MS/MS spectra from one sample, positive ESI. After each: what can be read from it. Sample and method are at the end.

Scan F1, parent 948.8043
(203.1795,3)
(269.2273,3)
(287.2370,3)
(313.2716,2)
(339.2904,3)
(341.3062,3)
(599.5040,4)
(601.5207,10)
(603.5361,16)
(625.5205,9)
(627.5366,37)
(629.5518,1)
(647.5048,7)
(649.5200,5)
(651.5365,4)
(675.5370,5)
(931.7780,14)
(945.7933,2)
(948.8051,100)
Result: Lipid: TG 58:8 (C61H102O6, [M+NH4]+). Eluted at 620 s.
Annotated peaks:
- 948.8051 precursor
- 931.7780 C61H103O6+ (loss of NH3)
- 675.5370 C45H71O4+
- 651.5365 C43H71O4+
- 649.5200 C43H69O4+
- 647.5048 C43H67O4+
- 627.5366 C41H71O4+
- 625.5205 C41H69O4+
- 603.5361 C39H71O4+
- 601.5207 C39H69O4+
- 599.5040 C39H67O4+
- 341.3062 C21H41O3+
- 339.2904 C21H39O3+
- 287.2370 C20H31O+
- 269.2273 C20H29+
- 203.1795 C15H23+

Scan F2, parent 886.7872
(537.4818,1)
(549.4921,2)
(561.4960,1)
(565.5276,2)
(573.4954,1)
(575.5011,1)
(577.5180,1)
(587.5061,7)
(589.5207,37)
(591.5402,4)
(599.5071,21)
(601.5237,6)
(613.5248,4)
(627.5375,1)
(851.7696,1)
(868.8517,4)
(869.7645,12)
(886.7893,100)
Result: Level 3: TG 53:4 | C56H100O6 | [M+NH4]+. Eluted at 622 s.
Annotated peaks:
- 886.7893 precursor
- 869.7645 C56H101O6+ (loss of NH3)
- 613.5248 C40H69O4+
- 601.5237 C39H69O4+
- 599.5071 C39H67O4+
- 591.5402 C38H71O4+
- 589.5207 C38H69O4+
- 587.5061 C38H67O4+
- 549.4921 C35H65O4+

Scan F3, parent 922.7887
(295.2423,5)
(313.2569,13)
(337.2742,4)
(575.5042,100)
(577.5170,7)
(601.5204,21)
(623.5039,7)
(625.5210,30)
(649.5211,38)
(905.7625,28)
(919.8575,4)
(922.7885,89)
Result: Level 3: TG 56:7 | C59H100O6 | [M+NH4]+. Eluted at 615 s.
Annotated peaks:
- 922.7885 precursor
- 905.7625 C59H101O6+ (loss of NH3)
- 649.5211 C43H69O4+
- 625.5210 C41H69O4+
- 623.5039 C41H67O4+
- 601.5204 C39H69O4+
- 577.5170 C37H69O4+
- 575.5042 C37H67O4+
- 337.2742 C21H37O3+
- 295.2423 C22H31+

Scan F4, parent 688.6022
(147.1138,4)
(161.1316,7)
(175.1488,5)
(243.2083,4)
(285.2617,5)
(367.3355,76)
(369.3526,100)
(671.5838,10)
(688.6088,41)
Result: Fragments are those of a cholesteryl ester. Mass fits CE 20:5, C47H74O2, as [M+NH4]+. Eluted at 622 s.
Annotated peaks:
- 688.6088 precursor
- 369.3526 C27H45+
- 367.3355 C27H43+
- 175.1488 C13H19+
- 161.1316 C12H17+

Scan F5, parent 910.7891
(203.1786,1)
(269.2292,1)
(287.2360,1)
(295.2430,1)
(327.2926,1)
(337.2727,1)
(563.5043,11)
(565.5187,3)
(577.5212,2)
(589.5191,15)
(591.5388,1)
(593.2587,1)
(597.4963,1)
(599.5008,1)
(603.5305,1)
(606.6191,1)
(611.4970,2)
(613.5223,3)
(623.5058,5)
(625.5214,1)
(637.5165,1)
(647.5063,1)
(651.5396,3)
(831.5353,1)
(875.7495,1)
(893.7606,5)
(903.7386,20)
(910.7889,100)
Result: Lipid: TG 55:6 (C58H100O6, [M+NH4]+). Only the total of carbons and double bonds is known. Eluted at 620 s.
Annotated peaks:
- 910.7889 precursor
- 893.7606 C58H101O6+ (loss of NH3)
- 875.7495 C58H99O5+ (loss of H2O + NH3)
- 651.5396 C43H71O4+
- 637.5165 C42H69O4+
- 625.5214 C41H69O4+
- 623.5058 C41H67O4+
- 613.5223 C40H69O4+
- 599.5008 C39H67O4+
- 589.5191 C38H69O4+
- 577.5212 C37H69O4+
- 565.5187 C36H69O4+
- 563.5043 C36H67O4+
- 337.2727 C21H37O3+
- 287.2360 C20H31O+
- 269.2292 C20H29+
- 203.1786 C15H23+

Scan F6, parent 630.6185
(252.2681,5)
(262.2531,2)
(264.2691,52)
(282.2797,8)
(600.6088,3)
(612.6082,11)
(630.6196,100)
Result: The ion is C42H80NO2+. Class: Sphingolipids. (p = 1.00). Eluted at 617 s.
Annotated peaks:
- 612.6082 C42H78NO+ (loss of H2O)
- 600.6088 C41H78NO+ (loss of CH2O)
- 282.2797 C18H36NO+
- 264.2691 C18H34N+
- 262.2531 C18H32N+
- 252.2681 C17H34N+

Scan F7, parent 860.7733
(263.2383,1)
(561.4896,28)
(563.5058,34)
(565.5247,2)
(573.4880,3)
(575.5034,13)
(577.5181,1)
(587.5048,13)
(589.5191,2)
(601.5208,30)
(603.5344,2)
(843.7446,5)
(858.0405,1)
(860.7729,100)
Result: [M+NH4]+ of TG 51:3, C54H98O6 (rule-based lipid annotation). Eluted at 619 s.
Annotated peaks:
- 860.7729 precursor
- 843.7446 C54H99O6+ (loss of NH3)
- 603.5344 C39H71O4+
- 601.5208 C39H69O4+
- 589.5191 C38H69O4+
- 587.5048 C38H67O4+
- 577.5181 C37H69O4+
- 575.5034 C37H67O4+
- 573.4880 C37H65O4+
- 565.5247 C36H69O4+
- 563.5058 C36H67O4+
- 561.4896 C36H65O4+

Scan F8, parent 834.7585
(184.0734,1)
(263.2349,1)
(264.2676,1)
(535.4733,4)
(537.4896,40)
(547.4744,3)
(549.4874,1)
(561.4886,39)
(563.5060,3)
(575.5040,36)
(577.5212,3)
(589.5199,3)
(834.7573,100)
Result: Lipid: TG 49:2 (C52H96O6, [M+NH4]+). Sum composition; the individual chains are not resolved. Eluted at 617 s.
Annotated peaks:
- 834.7573 precursor
- 589.5199 C38H69O4+
- 577.5212 C37H69O4+
- 575.5040 C37H67O4+
- 563.5060 C36H67O4+
- 561.4886 C36H65O4+
- 547.4744 C35H63O4+
- 537.4896 C34H65O4+
- 535.4733 C34H63O4+

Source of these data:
Organism listed for the study: Homo sapiens/Rattus norvegicus
Method: QTOF positive mode
Dataset: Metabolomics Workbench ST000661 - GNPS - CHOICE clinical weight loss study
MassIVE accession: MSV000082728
